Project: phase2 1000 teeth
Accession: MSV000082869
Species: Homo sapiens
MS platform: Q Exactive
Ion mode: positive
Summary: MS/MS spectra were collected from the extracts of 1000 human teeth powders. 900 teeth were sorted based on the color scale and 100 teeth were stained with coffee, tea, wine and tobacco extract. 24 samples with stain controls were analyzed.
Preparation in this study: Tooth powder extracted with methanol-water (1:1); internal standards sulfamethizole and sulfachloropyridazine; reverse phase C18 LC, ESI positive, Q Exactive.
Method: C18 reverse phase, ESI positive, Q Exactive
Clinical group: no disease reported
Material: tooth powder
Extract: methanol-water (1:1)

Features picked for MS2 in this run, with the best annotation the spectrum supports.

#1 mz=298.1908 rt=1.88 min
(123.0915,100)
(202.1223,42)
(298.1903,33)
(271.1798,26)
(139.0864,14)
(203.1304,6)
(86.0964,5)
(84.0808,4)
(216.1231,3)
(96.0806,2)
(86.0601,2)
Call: Ion formula probably C18H24N3O+. Estimated probability 0.85.
Peaks:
  298.1903 C18H24N3O+ precursor
  271.1798 C17H23N2O+ (HCN lost)
  202.1223 C13H16NO+ (C5H8N2 lost)
  139.0864 C7H11N2O+ (C11H13N lost)
  123.0915 C7H11N2+ (C11H13NO lost)
  86.0964 C5H12N+
  84.0808 C5H10N+

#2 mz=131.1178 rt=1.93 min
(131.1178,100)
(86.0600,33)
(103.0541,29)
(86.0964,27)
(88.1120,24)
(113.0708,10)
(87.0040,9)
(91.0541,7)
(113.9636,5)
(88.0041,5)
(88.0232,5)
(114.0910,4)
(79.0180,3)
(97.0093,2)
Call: C6H15N2O+; most likely C6H14N2O as [M+H]+. No structure assigned. Class: Organic carbonic acids and derivatives. Estimated probability 0.97.
Peaks:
  131.1178 C6H15N2O+ precursor
  114.0910 C6H12NO+ (NH3 lost)
  88.1120 C5H14N+ (HNCO lost)
  86.0964 C5H12N+ (CH3NO lost)
  86.0600 C4H8NO+ (C2H7N lost)

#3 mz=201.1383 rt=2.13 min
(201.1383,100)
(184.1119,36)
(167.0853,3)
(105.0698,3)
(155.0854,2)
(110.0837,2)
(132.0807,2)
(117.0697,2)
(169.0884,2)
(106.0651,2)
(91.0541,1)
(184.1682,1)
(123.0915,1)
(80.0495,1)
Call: The ion is C13H17N2+. Estimated probability 0.99.
Peaks:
  201.1383 C13H17N2+ precursor
  184.1119 C13H14N+ (NH3 lost)
  155.0854 C12H11+ (CH6N2 lost)
  132.0807 C9H10N+ (C4H7N lost)
  117.0697 C9H9+ (C4H8N2 lost)
  106.0651 C7H8N+ (C6H9N lost)
  105.0698 C8H9+ (C5H8N2 lost)

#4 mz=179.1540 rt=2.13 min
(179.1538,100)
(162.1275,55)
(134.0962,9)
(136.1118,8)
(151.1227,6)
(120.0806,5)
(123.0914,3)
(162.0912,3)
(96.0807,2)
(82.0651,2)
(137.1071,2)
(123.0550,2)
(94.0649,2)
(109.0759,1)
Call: C11H19N2+; most likely C11H18N2 as [M+H]+. No structure assigned. Estimated probability 0.88.
Peaks:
  179.1538 C11H19N2+ precursor
  162.1275 C11H16N+ (NH3 lost)
  151.1227 C9H15N2+ (C2H4 lost)
  136.1118 C9H14N+ (C2H5N lost)
  134.0962 C9H12N+ (C2H7N lost)
  123.0914 C7H11N2+ (C4H8 lost)
  120.0806 C8H10N+ (C3H9N lost)

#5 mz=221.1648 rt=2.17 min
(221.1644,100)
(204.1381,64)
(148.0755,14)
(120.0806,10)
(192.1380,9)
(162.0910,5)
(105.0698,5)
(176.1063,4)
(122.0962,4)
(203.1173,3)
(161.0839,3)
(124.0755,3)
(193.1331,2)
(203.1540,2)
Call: C13H21N2O+; most likely C13H20N2O as [M+H]+. No structure assigned. Estimated probability 0.86.
Peaks:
  221.1644 C13H21N2O+ precursor
  204.1381 C13H18NO+ (NH3 lost)
  192.1380 C12H18NO+ (CH3N lost)
  176.1063 C11H14NO+ (C2H7N lost)
  162.0910 C10H12NO+ (C3H9N lost)
  148.0755 C9H10NO+ (C4H11N lost)
  124.0755 C7H10NO+ (C6H11N lost)
  122.0962 C8H12N+ (C5H9NO lost)
  120.0806 C8H10N+ (C5H11NO lost)
  105.0698 C8H9+ (C5H12N2O lost)

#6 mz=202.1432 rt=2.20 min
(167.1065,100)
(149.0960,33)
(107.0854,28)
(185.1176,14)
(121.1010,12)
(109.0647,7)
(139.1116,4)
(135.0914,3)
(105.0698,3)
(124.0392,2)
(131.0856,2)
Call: No confident match or formula.

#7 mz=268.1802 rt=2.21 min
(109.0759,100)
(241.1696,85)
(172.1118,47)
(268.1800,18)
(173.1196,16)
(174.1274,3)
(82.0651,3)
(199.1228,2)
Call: The ion is C17H22N3+. Estimated probability 0.99.
Peaks:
  268.1800 C17H22N3+ precursor
  241.1696 C16H21N2+ (HCN lost)
  173.1196 C12H15N+•
  172.1118 C12H14N+ (C5H8N2 lost)
  109.0759 C6H9N2+ (C11H13N lost)

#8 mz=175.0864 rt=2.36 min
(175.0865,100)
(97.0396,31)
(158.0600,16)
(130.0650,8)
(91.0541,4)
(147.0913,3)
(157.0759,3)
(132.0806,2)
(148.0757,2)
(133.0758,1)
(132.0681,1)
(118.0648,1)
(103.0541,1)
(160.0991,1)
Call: C10H11N2O+; most likely C10H10N2O as [M+H]+. No structure assigned. Estimated probability 0.77.
Peaks:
  175.0865 C10H11N2O+ precursor
  158.0600 C10H8NO+ (NH3 lost)
  157.0759 C10H9N2+ (H2O lost)
  148.0757 C9H10NO+ (HCN lost)
  147.0913 C9H11N2+ (CO lost)
  132.0806 C9H10N+ (HNCO lost)
  130.0650 C9H8N+ (CH3NO lost)
  97.0396 C4H5N2O+ (C6H6 lost)
  91.0541 C7H7+ (C3H4N2O lost)

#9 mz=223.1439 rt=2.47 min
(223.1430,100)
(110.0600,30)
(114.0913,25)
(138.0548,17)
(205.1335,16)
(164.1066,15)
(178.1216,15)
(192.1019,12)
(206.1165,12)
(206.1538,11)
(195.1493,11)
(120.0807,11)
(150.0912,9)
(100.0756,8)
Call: The ion is C12H19N2O2+. Estimated probability 0.95.
Peaks:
  223.1430 C12H19N2O2+ precursor
  206.1165 C12H16NO2+ (NH3 lost)
  205.1335 C12H17N2O+ (H2O lost)
  195.1493 C11H19N2O+ (CO lost)
  192.1019 C11H14NO2+ (CH5N lost)
  178.1216 C11H16NO+ (CH3NO lost)
  164.1066 C10H14NO+ (C2H5NO lost)
  150.0912 C9H12NO+ (C3H7NO lost)
  138.0548 C7H8NO2+ (C5H11N lost)
  120.0807 C8H10N+ (C4H9NO2 lost)
  114.0913 C6H12NO+ (C6H7NO lost)
  110.0600 C6H8NO+ (C6H11NO lost)
  100.0756 C5H10NO+ (C7H9NO lost)

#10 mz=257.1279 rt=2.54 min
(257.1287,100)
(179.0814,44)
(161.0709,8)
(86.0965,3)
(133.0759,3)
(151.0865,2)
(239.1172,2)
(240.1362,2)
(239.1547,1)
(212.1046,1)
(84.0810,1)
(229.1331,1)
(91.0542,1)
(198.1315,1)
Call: The ion is C15H17N2O2+. Estimated probability 1.00.
Peaks:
  257.1287 C15H17N2O2+ precursor
  239.1172 C15H15N2O+ (H2O lost)
  179.0814 C9H11N2O2+ (C6H6 lost)
  161.0709 C9H9N2O+ (C6H8O lost)
  151.0865 C8H11N2O+ (C7H6O lost)
  133.0759 C8H9N2+ (C7H8O2 lost)
  86.0965 C5H12N+ (C10H5NO2 lost)

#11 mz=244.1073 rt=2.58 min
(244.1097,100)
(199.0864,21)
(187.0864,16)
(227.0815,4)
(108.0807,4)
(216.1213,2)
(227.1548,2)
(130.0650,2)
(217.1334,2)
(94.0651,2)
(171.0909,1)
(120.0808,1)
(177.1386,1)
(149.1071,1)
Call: No confident match or formula.

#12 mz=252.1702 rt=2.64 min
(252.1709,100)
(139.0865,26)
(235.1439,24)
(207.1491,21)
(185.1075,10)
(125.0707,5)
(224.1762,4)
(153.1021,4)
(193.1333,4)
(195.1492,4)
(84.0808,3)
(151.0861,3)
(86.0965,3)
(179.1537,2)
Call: Ion formula probably C13H22N3O2+. Estimated probability 0.63.
Peaks:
  252.1709 C13H22N3O2+ precursor
  235.1439 C13H19N2O2+ (NH3 lost)
  224.1762 C12H22N3O+ (CO lost)
  207.1491 C12H19N2O+ (CH3NO lost)
  195.1492 C11H19N2O+ (C2H3NO lost)
  193.1333 C11H17N2O+ (C2H5NO lost)
  185.1075 C12H13N2+ (CH9NO2 lost)
  179.1537 C11H19N2+ (C2H3NO2 lost)
  153.1021 C8H13N2O+ (C5H9NO lost)
  151.0861 C8H11N2O+ (C5H11NO lost)
  139.0865 C7H11N2O+ (C6H11NO lost)
  125.0707 C6H9N2O+ (C7H13NO lost)
  86.0965 C5H12N+ (C8H10N2O2 lost)
  84.0808 C5H10N+ (C8H12N2O2 lost)

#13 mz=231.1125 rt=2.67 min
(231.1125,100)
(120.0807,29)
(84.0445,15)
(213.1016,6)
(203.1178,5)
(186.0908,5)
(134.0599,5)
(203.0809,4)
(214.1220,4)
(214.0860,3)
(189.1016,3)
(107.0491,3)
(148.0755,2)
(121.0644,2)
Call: The ion is C13H15N2O2+. Estimated probability 0.98.
Peaks:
  231.1125 C13H15N2O2+ precursor
  214.0860 C13H12NO2+ (NH3 lost)
  213.1016 C13H13N2O+ (H2O lost)
  203.1178 C12H15N2O+ (CO lost)
  203.0809 C11H11N2O2+ (C2H4 lost)
  189.1016 C11H13N2O+ (C2H2O lost)
  186.0908 C12H12NO+ (CH3NO lost)
  148.0755 C9H10NO+ (C4H5NO lost)
  134.0599 C8H8NO+ (C5H7NO lost)
  121.0644 C8H9O+ (C5H6N2O lost)
  120.0807 C8H10N+ (C5H5NO2 lost)
  107.0491 C7H7O+ (C6H8N2O lost)
  84.0445 C4H6NO+ (C9H9NO lost)

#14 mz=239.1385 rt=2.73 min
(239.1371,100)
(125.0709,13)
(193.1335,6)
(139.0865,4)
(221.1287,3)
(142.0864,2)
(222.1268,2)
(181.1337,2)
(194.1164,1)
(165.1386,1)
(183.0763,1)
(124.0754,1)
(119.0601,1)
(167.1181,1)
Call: Unknown.

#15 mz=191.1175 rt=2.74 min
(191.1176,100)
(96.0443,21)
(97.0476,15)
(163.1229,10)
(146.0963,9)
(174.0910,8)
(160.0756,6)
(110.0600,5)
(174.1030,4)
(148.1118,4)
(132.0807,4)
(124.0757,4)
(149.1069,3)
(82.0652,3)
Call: The ion is C11H15N2O+. Estimated probability 0.98.
Peaks:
  191.1176 C11H15N2O+ precursor
  174.0910 C11H12NO+ (NH3 lost)
  163.1229 C10H15N2+ (CO lost)
  160.0756 C10H10NO+ (CH5N lost)
  149.1069 C9H13N2+ (C2H2O lost)
  148.1118 C10H14N+ (HNCO lost)
  146.0963 C10H12N+ (CH3NO lost)
  132.0807 C9H10N+ (C2H5NO lost)
  124.0757 C7H10NO+ (C4H5N lost)
  110.0600 C6H8NO+ (C5H7N lost)
  96.0443 C5H6NO+ (C6H9N lost)
  82.0652 C5H8N+ (C6H7NO lost)

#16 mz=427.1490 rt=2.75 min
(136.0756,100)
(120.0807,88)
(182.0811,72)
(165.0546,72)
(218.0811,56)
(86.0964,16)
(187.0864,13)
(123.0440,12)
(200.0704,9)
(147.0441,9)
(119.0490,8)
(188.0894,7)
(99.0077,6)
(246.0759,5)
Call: C22H23N2O7+; most likely C22H22N2O7 as [M+H]+. No structure assigned. Class: Carboxylic acids and derivatives. Estimated probability 0.99.
Structure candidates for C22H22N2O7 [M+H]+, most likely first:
  O=C(O)C=CC(=O)NC(Cc1ccccc1)C(=O)NC(Cc1ccc(O)cc1)C(=O)O (in silico) (0.15)
  other (0.85)
Peaks:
  246.0759 C13H12NO4+ (C9H11NO3 lost)
  218.0811 C12H12NO3+
  200.0704 C12H10NO2+
  187.0864 C11H11N2O+
  182.0811 C9H12NO3+
  165.0546 C9H9O3+
  147.0441 C9H7O2+
  136.0756 C8H10NO+
  123.0440 C7H7O2+
  120.0807 C8H10N+
  119.0490 C8H7O+
  99.0077 C4H3O3+
  86.0964 C5H12N+

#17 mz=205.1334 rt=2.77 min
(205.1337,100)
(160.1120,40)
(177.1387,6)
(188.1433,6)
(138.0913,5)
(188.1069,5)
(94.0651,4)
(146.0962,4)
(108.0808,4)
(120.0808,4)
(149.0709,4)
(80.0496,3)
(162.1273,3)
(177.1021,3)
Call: The ion is C12H17N2O+. Estimated probability 0.99.
Peaks:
  205.1337 C12H17N2O+ precursor
  188.1069 C12H14NO+ (NH3 lost)
  177.1387 C11H17N2+ (CO lost)
  177.1021 C10H13N2O+ (C2H4 lost)
  162.1273 C11H16N+ (HNCO lost)
  160.1120 C11H14N+ (CH3NO lost)
  149.0709 C8H9N2O+ (C4H8 lost)
  146.0962 C10H12N+ (C2H5NO lost)
  138.0913 C8H12NO+ (C4H5N lost)
  120.0808 C8H10N+ (C4H7NO lost)
  108.0808 C7H10N+ (C5H7NO lost)
  94.0651 C6H8N+ (C6H9NO lost)
  80.0496 C5H6N+ (C7H11NO lost)

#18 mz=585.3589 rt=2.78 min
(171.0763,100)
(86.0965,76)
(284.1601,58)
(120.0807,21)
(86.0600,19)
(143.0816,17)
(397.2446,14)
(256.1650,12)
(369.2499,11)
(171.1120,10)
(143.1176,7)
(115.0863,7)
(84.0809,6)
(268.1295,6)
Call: C27H49N6O8+; most likely C27H48N6O8 as [M+H]+. No structure assigned. Estimated probability 0.94.
Peaks:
  397.2446 C19H33N4O5+ (C8H16N2O3 lost)
  369.2499 C18H33N4O4+
  284.1601 C13H22N3O4+
  268.1295 C12H18N3O4+
  256.1650 C12H22N3O3+
  171.1120 C8H15N2O2+
  171.0763 C7H11N2O3+
  143.1176 C7H15N2O+
  143.0816 C6H11N2O2+
  120.0807 C8H10N+
  115.0863 C5H11N2O+
  86.0965 C5H12N+
  86.0600 C4H8NO+
  84.0809 C5H10N+

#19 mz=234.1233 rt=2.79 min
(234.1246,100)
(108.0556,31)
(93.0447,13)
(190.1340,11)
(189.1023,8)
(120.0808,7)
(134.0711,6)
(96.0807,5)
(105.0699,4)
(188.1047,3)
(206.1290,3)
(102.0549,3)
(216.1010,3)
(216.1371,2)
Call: The ion is C12H16N3O2+. Estimated probability 0.98.
Peaks:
  234.1246 C12H16N3O2+ precursor
  206.1290 C11H16N3O+ (CO lost)
  190.1340 C11H16N3+ (CO2 lost)
  189.1023 C11H13N2O+ (CH3NO lost)
  134.0711 C7H8N3+ (C5H8O2 lost)
  120.0808 C8H10N+ (C4H6N2O2 lost)
  108.0556 C5H6N3+ (C7H10O2 lost)
  105.0699 C8H9+ (C4H7N3O2 lost)
  102.0549 C4H8NO2+ (C8H8N2 lost)
  96.0807 C6H10N+ (C6H6N2O2 lost)
  93.0447 C5H5N2+ (C7H11NO2 lost)

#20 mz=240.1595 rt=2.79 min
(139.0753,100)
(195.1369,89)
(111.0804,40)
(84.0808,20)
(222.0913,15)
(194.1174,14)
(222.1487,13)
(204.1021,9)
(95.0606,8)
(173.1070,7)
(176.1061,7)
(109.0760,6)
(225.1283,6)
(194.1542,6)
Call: No confident match or formula.

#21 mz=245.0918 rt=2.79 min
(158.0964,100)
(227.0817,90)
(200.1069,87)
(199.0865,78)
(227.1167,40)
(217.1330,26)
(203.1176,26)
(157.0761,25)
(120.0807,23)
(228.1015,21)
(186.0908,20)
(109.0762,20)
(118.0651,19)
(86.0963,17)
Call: The ion is C13H13N2O3+. Estimated probability 0.97.
Peaks:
  227.0817 C13H11N2O2+ (H2O lost)
  199.0865 C12H11N2O+ (CH2O2 lost)
  186.0908 C12H12NO+ (CHNO2 lost)
  158.0964 C11H12N+ (C2HNO3 lost)
  157.0761 C10H9N2+ (C3H4O3 lost)
  120.0807 C8H10N+ (C5H3NO3 lost)
  118.0651 C8H8N+ (C5H5NO3 lost)
  109.0762 C6H9N2+ (C7H4O3 lost)

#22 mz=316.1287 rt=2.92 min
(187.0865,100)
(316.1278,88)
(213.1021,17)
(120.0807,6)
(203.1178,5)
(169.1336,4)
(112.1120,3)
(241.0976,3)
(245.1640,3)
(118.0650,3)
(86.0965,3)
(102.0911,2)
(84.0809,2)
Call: C16H18N3O4+; most likely C16H17N3O4 as [M+H]+. No structure assigned. Estimated probability 0.83.
Peaks:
  316.1278 C16H18N3O4+ precursor
  213.1021 C13H13N2O+ (C3H5NO3 lost)
  203.1178 C12H15N2O+ (C4H3NO3 lost)
  187.0865 C11H11N2O+ (C5H7NO3 lost)
  120.0807 C8H10N+ (C8H8N2O4 lost)

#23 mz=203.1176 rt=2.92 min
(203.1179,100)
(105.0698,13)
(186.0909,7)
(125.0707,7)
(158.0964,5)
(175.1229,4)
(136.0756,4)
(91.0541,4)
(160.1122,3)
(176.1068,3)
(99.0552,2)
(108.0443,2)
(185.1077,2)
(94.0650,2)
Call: The ion is C12H15N2O+. Estimated probability 0.99.
Peaks:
  203.1179 C12H15N2O+ precursor
  186.0909 C12H12NO+ (NH3 lost)
  185.1077 C12H13N2+ (H2O lost)
  176.1068 C11H14NO+ (HCN lost)
  175.1229 C11H15N2+ (CO lost)
  160.1122 C11H14N+ (HNCO lost)
  158.0964 C11H12N+ (CH3NO lost)
  136.0756 C8H10NO+ (C4H5N lost)
  125.0707 C6H9N2O+ (C6H6 lost)
  108.0443 C6H6NO+ (C6H9N lost)
  105.0698 C8H9+ (C4H6N2O lost)
  99.0552 C4H7N2O+ (C8H8 lost)
  94.0650 C6H8N+ (C6H7NO lost)
  91.0541 C7H7+ (C5H8N2O lost)

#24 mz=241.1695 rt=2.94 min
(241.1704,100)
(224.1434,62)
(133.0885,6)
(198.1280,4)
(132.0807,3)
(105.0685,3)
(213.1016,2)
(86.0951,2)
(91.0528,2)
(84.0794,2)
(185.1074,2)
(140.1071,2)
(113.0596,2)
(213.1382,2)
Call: The ion is C16H21N2+. Estimated probability 0.99.
Peaks:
  241.1704 C16H21N2+ precursor
  224.1434 C16H18N+ (NH3 lost)
  198.1280 C14H16N+ (C2H5N lost)
  132.0807 C9H10N+ (C7H11N lost)

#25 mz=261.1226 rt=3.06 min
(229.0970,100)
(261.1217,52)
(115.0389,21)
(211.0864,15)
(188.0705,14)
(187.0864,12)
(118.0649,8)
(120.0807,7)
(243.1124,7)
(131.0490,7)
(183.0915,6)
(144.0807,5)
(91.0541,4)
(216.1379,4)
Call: The ion is C14H17N2O3+. Estimated probability 1.00.
Peaks:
  261.1217 C14H17N2O3+ precursor
  243.1124 C14H15N2O2+ (H2O lost)
  229.0970 C13H13N2O2+ (CH4O lost)
  211.0864 C13H11N2O+ (CH6O2 lost)
  188.0705 C11H10NO2+ (C3H7NO lost)
  187.0864 C11H11N2O+ (C3H6O2 lost)
  183.0915 C12H11N2+ (C2H6O3 lost)
  144.0807 C10H10N+ (C4H7NO3 lost)
  131.0490 C9H7O+ (C5H10N2O2 lost)
  120.0807 C8H10N+ (C6H7NO3 lost)
  118.0649 C8H8N+ (C6H9NO3 lost)
  115.0389 C5H7O3+ (C9H10N2 lost)
  91.0541 C7H7+ (C7H10N2O3 lost)

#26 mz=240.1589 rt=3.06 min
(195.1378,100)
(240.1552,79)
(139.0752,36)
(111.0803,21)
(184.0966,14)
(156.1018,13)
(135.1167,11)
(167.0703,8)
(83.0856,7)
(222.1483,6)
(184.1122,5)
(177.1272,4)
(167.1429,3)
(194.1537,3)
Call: No annotation.

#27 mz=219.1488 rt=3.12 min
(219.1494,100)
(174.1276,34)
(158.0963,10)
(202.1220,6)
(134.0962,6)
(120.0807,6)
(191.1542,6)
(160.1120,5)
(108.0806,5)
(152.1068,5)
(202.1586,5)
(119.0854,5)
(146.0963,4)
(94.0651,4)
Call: C13H19N2O+; most likely C13H18N2O as [M+H]+. No structure assigned. Estimated probability 0.81.
Peaks:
  219.1494 C13H19N2O+ precursor
  202.1220 C13H16NO+ (NH3 lost)
  191.1542 C12H19N2+ (CO lost)
  174.1276 C12H16N+ (CH3NO lost)
  160.1120 C11H14N+ (C2H5NO lost)
  158.0963 C11H12N+ (C2H7NO lost)
  152.1068 C9H14NO+ (C4H5N lost)
  146.0963 C10H12N+ (C3H7NO lost)
  134.0962 C9H12N+ (C4H7NO lost)
  120.0807 C8H10N+ (C5H9NO lost)
  119.0854 C9H11+ (C4H8N2O lost)
  108.0806 C7H10N+ (C6H9NO lost)
  94.0651 C6H8N+ (C7H11NO lost)

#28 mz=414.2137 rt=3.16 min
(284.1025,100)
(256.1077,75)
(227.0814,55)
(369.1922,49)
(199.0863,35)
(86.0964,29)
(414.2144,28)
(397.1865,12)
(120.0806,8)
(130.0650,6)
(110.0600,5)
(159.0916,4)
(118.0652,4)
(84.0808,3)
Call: The ion is C21H28N5O4+. Class: Carboxylic acids and derivatives. Estimated probability 0.99.
Peaks:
  414.2144 C21H28N5O4+ precursor
  397.1865 C21H25N4O4+ (NH3 lost)
  369.1922 C20H25N4O3+ (CH3NO lost)
  284.1025 C15H14N3O3+ (C6H14N2O lost)
  256.1077 C14H14N3O2+ (C7H14N2O2 lost)
  227.0814 C13H11N2O2+ (C8H17N3O2 lost)
  199.0863 C12H11N2O+
  159.0916 C10H11N2+
  130.0650 C9H8N+
  120.0806 C8H10N+
  110.0600 C6H8NO+
  86.0964 C5H12N+

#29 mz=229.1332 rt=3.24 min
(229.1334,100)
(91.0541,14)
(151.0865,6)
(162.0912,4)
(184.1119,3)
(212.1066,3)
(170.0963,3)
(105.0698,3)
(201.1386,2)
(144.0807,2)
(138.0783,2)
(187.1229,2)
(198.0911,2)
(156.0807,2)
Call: C14H17N2O+; most likely C14H16N2O as [M+H]+. No structure assigned. Estimated probability 0.81.
Peaks:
  229.1334 C14H17N2O+ precursor
  212.1066 C14H14NO+ (NH3 lost)
  201.1386 C13H17N2+ (CO lost)
  198.0911 C13H12NO+ (CH5N lost)
  187.1229 C12H15N2+ (C2H2O lost)
  184.1119 C13H14N+ (CH3NO lost)
  170.0963 C12H12N+ (C2H5NO lost)
  162.0912 C10H12NO+ (C4H5N lost)
  156.0807 C11H10N+ (C3H7NO lost)
  151.0865 C8H11N2O+ (C6H6 lost)
  144.0807 C10H10N+ (C4H7NO lost)
  138.0783 C7H10N2O+•
  105.0698 C8H9+ (C6H8N2O lost)
  91.0541 C7H7+ (C7H10N2O lost)

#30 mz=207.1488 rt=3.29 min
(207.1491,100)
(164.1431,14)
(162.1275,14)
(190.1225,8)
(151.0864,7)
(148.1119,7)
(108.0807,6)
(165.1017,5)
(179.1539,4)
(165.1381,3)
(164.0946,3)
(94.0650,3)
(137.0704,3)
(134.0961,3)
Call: C12H19N2O+; most likely C12H18N2O as [M+H]+. No structure assigned. Estimated probability 0.83.
Structure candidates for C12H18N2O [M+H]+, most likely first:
  CC12CCC(C3CC(=O)NN=C31)C2(C)C (0.19)
  C=C1C(C)(C)CCC2=NNC(=O)CC12C (0.04)
  other (0.77)
Peaks:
  207.1491 C12H19N2O+ precursor
  190.1225 C12H16NO+ (NH3 lost)
  179.1539 C11H19N2+ (CO lost)
  165.1381 C10H17N2+ (C2H2O lost)
  165.1017 C9H13N2O+ (C3H6 lost)
  164.1431 C11H18N+ (HNCO lost)
  164.0946 C9H12N2O+•
  162.1275 C11H16N+ (CH3NO lost)
  151.0864 C8H11N2O+ (C4H8 lost)
  148.1119 C10H14N+ (C2H5NO lost)
  137.0704 C7H9N2O+ (C5H10 lost)
  134.0961 C9H12N+ (C3H7NO lost)
  108.0807 C7H10N+ (C5H9NO lost)
  94.0650 C6H8N+ (C6H11NO lost)

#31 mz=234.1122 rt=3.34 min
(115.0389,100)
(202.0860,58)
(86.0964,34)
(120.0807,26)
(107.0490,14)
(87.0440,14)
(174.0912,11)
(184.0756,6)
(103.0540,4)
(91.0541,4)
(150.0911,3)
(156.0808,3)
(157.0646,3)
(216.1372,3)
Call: The ion is C13H16NO3+. Estimated probability 0.99.
Structure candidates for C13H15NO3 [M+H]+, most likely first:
  methyl 4-(2,3-dihydroindol-1-yl)-4-oxobutanoate, COC(=O)CCC(=O)N1CCc2ccccc21 (0.18)
  COC(=O)CCC(=O)NC=Cc1ccccc1 (in silico) (0.06)
  other (0.76)
Peaks:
  202.0860 C12H12NO2+ (CH4O lost)
  184.0756 C12H10NO+ (CH6O2 lost)
  174.0912 C11H12NO+ (C2H4O2 lost)
  120.0807 C8H10N+ (C5H6O3 lost)
  115.0389 C5H7O3+ (C8H9N lost)
  107.0490 C7H7O+ (C6H9NO2 lost)
  87.0440 C4H7O2+ (C9H9NO lost)
  86.0964 C5H12N+ (C8H4O3 lost)

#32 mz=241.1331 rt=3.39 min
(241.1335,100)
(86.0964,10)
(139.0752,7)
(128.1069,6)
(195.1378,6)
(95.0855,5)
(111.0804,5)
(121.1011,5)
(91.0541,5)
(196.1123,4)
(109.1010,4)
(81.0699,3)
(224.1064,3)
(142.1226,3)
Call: The ion is C15H17N2O+. Estimated probability 0.97.
Peaks:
  241.1335 C15H17N2O+ precursor
  224.1064 C15H14NO+ (NH3 lost)
  196.1123 C14H14N+ (CH3NO lost)
  121.1011 C9H13+ (C6H4N2O lost)
  111.0804 C7H11O+ (C8H6N2 lost)
  109.1010 C8H13+ (C7H4N2O lost)
  95.0855 C7H11+ (C8H6N2O lost)
  91.0541 C7H7+ (C8H10N2O lost)
  86.0964 C5H12N+ (C10H5NO lost)
  81.0699 C6H9+ (C9H8N2O lost)

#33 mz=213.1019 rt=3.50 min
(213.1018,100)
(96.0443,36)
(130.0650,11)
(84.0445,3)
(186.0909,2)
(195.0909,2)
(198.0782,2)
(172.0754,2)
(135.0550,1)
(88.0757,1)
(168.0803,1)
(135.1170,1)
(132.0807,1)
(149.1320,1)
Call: The ion is C13H13N2O+. Estimated probability 0.99.
Peaks:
  213.1018 C13H13N2O+ precursor
  195.0909 C13H11N2+ (H2O lost)
  186.0909 C12H12NO+ (HCN lost)
  172.0754 C11H10NO+ (C2H3N lost)
  130.0650 C9H8N+ (C4H5NO lost)
  96.0443 C5H6NO+ (C8H7N lost)
  84.0445 C4H6NO+ (C9H7N lost)
